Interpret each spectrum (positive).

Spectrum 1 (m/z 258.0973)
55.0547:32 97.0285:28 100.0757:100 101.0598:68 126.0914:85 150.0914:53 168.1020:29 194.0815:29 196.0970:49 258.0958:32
Composition C11H16NO6+; not identified further. (p = 0.98). Retention 162 s.
Assigned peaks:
- 258.0958 precursor
- 196.0970 C10H14NO3+ (CH2O3 lost)
- 194.0815 C10H12NO3+ (CH2O2 + H2O lost)
- 168.1020 C9H14NO2+ (C2H2O4 lost)
- 150.0914 C9H12NO+
- 126.0914 C7H12NO+
- 101.0598 C5H9O2+
- 100.0757 C5H10NO+
- 97.0285 C5H5O2+
- 55.0547 C4H7+

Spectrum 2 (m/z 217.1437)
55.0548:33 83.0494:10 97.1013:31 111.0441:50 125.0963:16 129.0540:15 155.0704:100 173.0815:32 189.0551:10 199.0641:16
C11H21O4+; most likely C11H20O4 as [M+H]+. No structure assigned. (p = 0.91). Retention 164 s.
Assigned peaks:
- 173.0815 C8H13O4+ (C3H8 lost)
- 155.0704 C8H11O3+ (C3H10O lost)
- 129.0540 C6H9O3+ (C5H12O lost)
- 125.0963 C8H13O+ (C3H8O3 lost)
- 111.0441 C6H7O2+
- 97.1013 C7H13+
- 83.0494 C5H7O+
- 55.0548 C4H7+

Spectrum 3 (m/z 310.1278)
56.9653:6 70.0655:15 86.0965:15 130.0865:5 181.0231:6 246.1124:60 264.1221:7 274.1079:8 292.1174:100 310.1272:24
C15H20NO6+; most likely C15H19NO6 as [M+H]+. No structure assigned. (p = 0.95). Retention 177 s.
Assigned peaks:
- 310.1272 precursor
- 292.1174 C15H18NO5+ (H2O lost)
- 274.1079 C15H16NO4+ (2 H2O lost)
- 246.1124 C14H16NO3+ (CH2O2 + H2O lost)
- 130.0865 C6H12NO2+
- 86.0965 C5H12N+
- 70.0655 C4H8N+

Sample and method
Species: Homo sapiens
Instrument: Q Exactive
This injection: time: 16:00 h; material: saliva; extract: 80% methanol
Project: SEED - Saliva Dataset
Tags: saliva, human, SEED
